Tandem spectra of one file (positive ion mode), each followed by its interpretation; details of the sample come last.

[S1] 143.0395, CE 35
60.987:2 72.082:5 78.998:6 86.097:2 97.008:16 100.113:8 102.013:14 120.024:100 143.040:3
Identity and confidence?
Unknown. Retention 20.2 min.

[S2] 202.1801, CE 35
50.988:5 62.061:11[C2H8NO+ (C9H16O lost)] 102.092:73[C5H12NO+ (C6H12O lost)] 166.941:6 202.180:100[precursor]
Identity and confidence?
Ion formula C11H24NO2+; adduct and structure open. Retention 20.0 min.

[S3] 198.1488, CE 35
98.097:8[C6H12N+ (C5H8O2 lost)] 100.076:9[C5H10NO+ (C6H10O lost)] 101.061:9[C5H9O2+ (C6H11N lost)] 121.102:20[C9H13+ (C2H7NO2 lost)] 122.097:23[C8H12N+ (C3H8O2 lost)] 123.081:100[C8H11O+ (C3H9NO lost)] 141.091:14[C8H13O2+ (C3H7N lost)] 174.985:34 181.123:18[C11H17O2+ (NH3 lost)] 198.149:35[precursor]
Annotation?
Ion formula C11H20NO2+; adduct and structure open. Retention 20.5 min.

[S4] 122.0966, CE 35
79.055:1[C6H7+ (C2H5N lost)] 106.066:1[C7H8N+ (CH4 lost)] 107.073:1 122.097:100[precursor]
Annotation?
Ion C8H12N+, likely [M+H]+ of C8H11N; structure open. Likely class: Pyridines and derivatives. Retention 20.8 min.
Structure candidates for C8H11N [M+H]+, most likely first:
- 21% 2,4,6-Trimethylpyridine, Cc1cc(C)nc(C)c1
- 4% 2,3,6-trimethylpyridine, Cc1ccc(C)c(C)n1
- 75% something else

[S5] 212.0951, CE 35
72.081:5[C4H10N+ (C3H8O4S lost)] 90.092:15[C4H12NO+ (C3H6O3S lost)] 123.011:9[C3H7O3S+ (C4H11NO lost)] 168.069:4[C5H14NO3S+ (C2H4O lost)] 212.095:100[precursor]
Annotation?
Ion formula C7H18NO4S+; adduct and structure open. Retention 20.7 min.
Structure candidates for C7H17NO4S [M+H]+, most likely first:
- 30% C[N+](C)(CCO)CCCS(=O)(=O)[O-]
- 70% something else

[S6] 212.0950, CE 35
58.066:1[C3H8N+ (C4H10O4S lost)] 72.082:5[C4H10N+ (C3H8O4S lost)] 90.092:14[C4H12NO+ (C3H6O3S lost)] 123.011:9[C3H7O3S+ (C4H11NO lost)] 168.069:4[C5H14NO3S+ (C2H4O lost)] 212.095:100[precursor]
What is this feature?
Ion formula C7H18NO4S+; adduct and structure open. Retention 19.6 min.
Structure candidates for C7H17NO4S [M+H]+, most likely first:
- 30% C[N+](C)(CCO)CCCS(=O)(=O)[O-]
- 70% something else

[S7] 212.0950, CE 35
72.082:5[C4H10N+ (C3H8O4S lost)] 90.092:14[C4H12NO+ (C3H6O3S lost)] 123.011:9[C3H7O3S+ (C4H11NO lost)] 168.069:4[C5H14NO3S+ (C2H4O lost)] 212.095:100[precursor]
Annotation?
Ion formula C7H18NO4S+; adduct and structure open. Likely class: Organic sulfonic acids and derivatives. Retention 20.0 min.
Structure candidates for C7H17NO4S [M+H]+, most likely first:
- 30% C[N+](C)(CCO)CCCS(=O)(=O)[O-]
- 70% something else

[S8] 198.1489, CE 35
98.097:10[C6H12N+ (C5H8O2 lost)] 101.060:15[C5H9O2+ (C6H11N lost)] 121.102:12[C9H13+ (C2H7NO2 lost)] 122.097:17[C8H12N+ (C3H8O2 lost)] 123.081:100[C8H11O+ (C3H9NO lost)] 141.091:13[C8H13O2+ (C3H7N lost)] 174.985:23 180.139:10[C11H18NO+ (H2O lost)] 181.122:14[C11H17O2+ (NH3 lost)] 198.149:35[precursor]
What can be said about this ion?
Ion formula C11H20NO2+; adduct and structure open. Retention 19.4 min.

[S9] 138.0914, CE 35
96.025:2 120.081:2[C8H10N+ (H2O lost)] 121.089:7 138.092:100[precursor]
Which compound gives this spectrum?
Ion formula C8H12NO+; adduct and structure open. Retention 20.6 min.
Structure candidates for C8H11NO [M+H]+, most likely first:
- 7% C=C1CC[N+]2([O-])CCC=C12 (in silico)
- 5% N-(2,6-dimethylphenyl)hydroxylamine, Cc1cccc(C)c1NO
- 4% N,N-Dimethylaniline N-oxide, C[N+](C)([O-])c1ccccc1
- 84% something else

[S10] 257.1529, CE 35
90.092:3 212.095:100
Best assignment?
Unknown. Retention 20.5 min.

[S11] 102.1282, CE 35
58.066:9[C3H8N+ (C3H8 lost)] 60.082:17[C3H10N+ (C3H6 lost)] 74.061:16 74.097:7[C4H12N+ (C2H4 lost)] 102.128:100[precursor]
What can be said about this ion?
Ion formula C6H16N+; adduct and structure open. Retention 20.9 min.

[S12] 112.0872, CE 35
95.061:100[C5H7N2+ (NH3 lost)] 112.088:2[precursor]
What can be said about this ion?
Ion C5H10N3+, likely [M+H]+ of C5H9N3; structure open. Retention 19.1 min.
Structure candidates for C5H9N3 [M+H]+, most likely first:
- 15% Histamine, NCCc1c[nH]cn1
- 85% something else

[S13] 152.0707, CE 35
56.986:3 59.050:6[C3H7O+ (C5H3NO lost)] 73.066:11 110.061:12[C6H8NO+ (C2H2O lost)] 124.076:27[C7H10NO+ (CO lost)] 134.097:21 135.102:5 152.071:100[precursor]
Identity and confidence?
Ion formula C8H10NO2+; adduct and structure open. Retention 19.4 min.
Structure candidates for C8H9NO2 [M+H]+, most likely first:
- 12% Acetaminophen, CC(=O)Nc1ccc(O)cc1
- 88% something else

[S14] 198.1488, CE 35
98.097:13[C6H12N+ (C5H8O2 lost)] 100.077:7[C5H10NO+ (C6H10O lost)] 101.060:13[C5H9O2+ (C6H11N lost)] 121.102:17[C9H13+ (C2H7NO2 lost)] 122.096:15[C8H12N+ (C3H8O2 lost)] 123.081:100[C8H11O+ (C3H9NO lost)] 174.985:26 180.138:6[C11H18NO+ (H2O lost)] 181.122:19[C11H17O2+ (NH3 lost)] 198.149:38[precursor]
Best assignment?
Ion formula C11H20NO2+; adduct and structure open. Retention 20.2 min.

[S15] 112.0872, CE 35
68.050:2 95.061:100[C5H7N2+ (NH3 lost)]
What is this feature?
Histamine, NCCc1c[nH]cn1 or a close isomer (C5H9N3, [M+H]+). Likely class: Organonitrogen compounds. Retention 20.6 min.
Structure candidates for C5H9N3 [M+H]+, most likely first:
- 48% Histamine, NCCc1c[nH]cn1
- 52% something else

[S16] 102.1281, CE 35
58.066:18[C3H8N+ (C3H8 lost)] 60.082:27[C3H10N+ (C3H6 lost)] 65.989:5 74.061:9 74.097:6[C4H12N+ (C2H4 lost)] 102.128:100[precursor]
What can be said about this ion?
Ion formula C6H16N+; adduct and structure open. Retention 20.6 min.

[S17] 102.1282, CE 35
58.066:21[C3H8N+ (C3H8 lost)] 60.082:18[C3H10N+ (C3H6 lost)] 74.061:8 89.977:6 102.128:100[precursor]
Which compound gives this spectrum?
Ion formula C6H16N+; adduct and structure open. Retention 19.1 min.

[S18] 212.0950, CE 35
58.066:1[C3H8N+ (C4H10O4S lost)] 72.081:5[C4H10N+ (C3H8O4S lost)] 90.092:14[C4H12NO+ (C3H6O3S lost)] 123.011:9[C3H7O3S+ (C4H11NO lost)] 168.069:4[C5H14NO3S+ (C2H4O lost)] 212.095:100[precursor]
What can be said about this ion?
Ion formula C7H18NO4S+; adduct and structure open. Retention 20.3 min.
Structure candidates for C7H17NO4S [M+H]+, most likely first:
- 30% C[N+](C)(CCO)CCCS(=O)(=O)[O-]
- 70% something else

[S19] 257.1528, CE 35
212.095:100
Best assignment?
Not annotated. Retention 20.8 min.

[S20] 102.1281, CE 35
58.066:11[C3H8N+ (C3H8 lost)] 60.082:14[C3H10N+ (C3H6 lost)] 74.061:8 74.097:10[C4H12N+ (C2H4 lost)] 84.008:5 102.128:100[precursor]
Annotation?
Ion formula C6H16N+; adduct and structure open. Retention 19.8 min.

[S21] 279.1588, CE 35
149.024:100[C8H5O3+ (C8H18O lost)] 154.922:3 162.910:3 173.015:4 274.901:3
Which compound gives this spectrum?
Ion formula C16H23O4+; adduct and structure open. Retention 20.7 min.
Structure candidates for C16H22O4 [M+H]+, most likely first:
- 30% Dibutyl phthalate, CCCCOC(=O)c1ccccc1C(=O)OCCCC
- 7% Diisobutyl phthalate, CC(C)COC(=O)c1ccccc1C(=O)OCC(C)C
- 5% Octyl hydrogen phthalate, CCCCCCCCOC(=O)c1ccccc1C(=O)O
- 4% MEHP, CCCCC(CC)COC(=O)c1ccccc1C(=O)O
- 54% something else

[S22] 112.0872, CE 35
95.061:100[C5H7N2+ (NH3 lost)]
Best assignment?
Histamine, NCCc1c[nH]cn1 or a close isomer (C5H9N3, [M+H]+). Retention 18.8 min.
Structure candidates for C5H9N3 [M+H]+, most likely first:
- 48% Histamine, NCCc1c[nH]cn1
- 52% something else

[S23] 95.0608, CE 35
54.035:4[C3H4N+ (C2H3N lost)] 67.055:4 68.050:13[C4H6N+ (HCN lost)] 95.061:100[precursor]
Best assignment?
Ion C5H7N2+, likely [M+H]+ of C5H6N2; structure open. Retention 18.8 min.
Structure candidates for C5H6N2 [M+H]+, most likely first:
- 8% Glutaronitrile, N#CCCCC#N
- 7% 2-methylpyrazine, Cc1cnccn1
- 85% something else

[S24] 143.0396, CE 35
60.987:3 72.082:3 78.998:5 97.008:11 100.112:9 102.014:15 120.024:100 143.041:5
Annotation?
Unassigned. Retention 20.5 min.

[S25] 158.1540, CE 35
58.066:15[C3H8N+ (C6H12O lost)] 75.933:11 102.092:14[C5H12NO+ (C4H8 lost)] 158.154:100[precursor]
What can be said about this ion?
Ion formula C9H20NO+; adduct and structure open. Retention 20.8 min.
Structure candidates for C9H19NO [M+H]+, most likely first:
- 14% 2,2,6,6-Tetramethyl-4-piperidinol, CC1(C)CC(O)CC(C)(C)N1
- 3% 2-ethyl-4,4,6-trimethyl-1,3-oxazinane, CCC1NC(C)(C)CC(C)O1
- 83% something else

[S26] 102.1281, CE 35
56.951:5 57.071:5[C4H9+ (C2H7N lost)] 58.066:13[C3H8N+ (C3H8 lost)] 60.082:11[C3H10N+ (C3H6 lost)] 74.061:13 102.128:100[precursor]
Identity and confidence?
Ion formula C6H16N+; adduct and structure open. Retention 18.8 min.

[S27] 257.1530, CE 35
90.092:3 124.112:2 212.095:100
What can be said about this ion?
Not annotated. Retention 19.0 min.

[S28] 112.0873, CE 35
95.061:100[C5H7N2+ (NH3 lost)]
Annotation?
Histamine, NCCc1c[nH]cn1 or a close isomer (C5H9N3, [M+H]+). Retention 19.5 min.
Structure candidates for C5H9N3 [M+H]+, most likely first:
- 48% Histamine, NCCc1c[nH]cn1
- 52% something else

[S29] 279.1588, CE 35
124.993:3 149.023:100[C8H5O3+ (C8H18O lost)] 176.844:3 201.239:3 218.125:3
Which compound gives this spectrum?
Ion formula C16H23O4+; adduct and structure open. Likely class: Benzene and substituted derivatives. Retention 19.3 min.
Structure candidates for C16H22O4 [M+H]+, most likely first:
- 30% Dibutyl phthalate, CCCCOC(=O)c1ccccc1C(=O)OCCCC
- 6% Diisobutyl phthalate, CC(C)COC(=O)c1ccccc1C(=O)OCC(C)C
- 5% Octyl hydrogen phthalate, CCCCCCCCOC(=O)c1ccccc1C(=O)O
- 59% something else

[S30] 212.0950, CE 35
72.081:5[C4H10N+ (C3H8O4S lost)] 90.092:13[C4H12NO+ (C3H6O3S lost)] 123.011:9[C3H7O3S+ (C4H11NO lost)] 168.069:4[C5H14NO3S+ (C2H4O lost)] 212.095:100[precursor]
What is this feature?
Ion formula C7H18NO4S+; adduct and structure open. Likely class: Organic sulfonic acids and derivatives. Retention 18.9 min.
Structure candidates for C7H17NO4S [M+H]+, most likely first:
- 30% C[N+](C)(CCO)CCCS(=O)(=O)[O-]
- 70% something else

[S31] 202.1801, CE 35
62.061:10[C2H8NO+ (C9H16O lost)] 102.092:78[C5H12NO+ (C6H12O lost)] 104.849:8 105.966:7 202.180:100[precursor]
Annotation?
Ion formula C11H24NO2+; adduct and structure open. Retention 20.4 min.

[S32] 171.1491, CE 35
72.045:37[C3H6NO+ (C6H13N lost)] 72.081:3 83.086:9[C6H11+ (C3H8N2O lost)] 89.072:60[C3H9N2O+ (C6H10 lost)] 111.081:7[C7H11O+ (C2H8N2 lost)] 114.092:3 125.108:100[C7H13N2+ (C2H6O lost)] 126.091:4 143.118:5[C7H15N2O+ (C2H4 lost)] 171.149:59[precursor]
What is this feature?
Ion C9H19N2O+, likely [M+H]+ of C9H18N2O; structure open. Retention 20.1 min.

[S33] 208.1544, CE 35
59.050:30[C3H7O+ (C6H15NO3 lost)] 70.066:45 73.066:58[C4H9O+ (C5H13NO3 lost)] 101.061:40[C5H9O2+ (C4H13NO2 lost)] 137.817:36 139.043:33 145.991:34 146.119:47 155.089:34 208.156:100[precursor]
Annotation?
Ion formula C9H22NO4+; adduct and structure open. Another ion of the same compound would help confirm this. Retention 20.5 min.

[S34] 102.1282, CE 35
58.066:11[C3H8N+ (C3H8 lost)] 60.082:21[C3H10N+ (C3H6 lost)] 74.061:11 74.097:9[C4H12N+ (C2H4 lost)] 102.128:100[precursor]
Annotation?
Ion formula C6H16N+; adduct and structure open. Retention 19.5 min.

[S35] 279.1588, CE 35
76.053:3 116.982:3 149.023:100[C8H5O3+ (C8H18O lost)] 227.229:3
What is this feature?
Ion formula C16H23O4+; adduct and structure open. Retention 19.6 min.
Structure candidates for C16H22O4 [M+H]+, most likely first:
- 30% Dibutyl phthalate, CCCCOC(=O)c1ccccc1C(=O)OCCCC
- 5% Diisobutyl phthalate, CC(C)COC(=O)c1ccccc1C(=O)OCC(C)C
- 4% Octyl hydrogen phthalate, CCCCCCCCOC(=O)c1ccccc1C(=O)O
- 61% something else

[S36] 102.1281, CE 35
58.066:13[C3H8N+ (C3H8 lost)] 60.082:20[C3H10N+ (C3H6 lost)] 74.061:11 86.055:5 102.128:100[precursor]
Best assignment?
Ion formula C6H16N+; adduct and structure open. Likely class: Organonitrogen compounds. Retention 20.2 min.

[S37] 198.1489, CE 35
100.077:12[C5H10NO+ (C6H10O lost)] 101.061:10[C5H9O2+ (C6H11N lost)] 121.102:12[C9H13+ (C2H7NO2 lost)] 122.097:14[C8H12N+ (C3H8O2 lost)] 123.081:100[C8H11O+ (C3H9NO lost)] 141.092:9[C8H13O2+ (C3H7N lost)] 174.985:30 180.139:9[C11H18NO+ (H2O lost)] 181.122:12[C11H17O2+ (NH3 lost)] 198.149:39[precursor]
What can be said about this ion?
Ion formula C11H20NO2+; adduct and structure open. Retention 19.1 min.

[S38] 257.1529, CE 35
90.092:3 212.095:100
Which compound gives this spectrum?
No annotation. Retention 19.4 min.

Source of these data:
Organism: Mus musculus
Mass spectrometer: Thermo Q Exactive Orbitrap
Treatment: IL-2 and IL-15 stimulation
Material: primary NK cells from spleen
Title: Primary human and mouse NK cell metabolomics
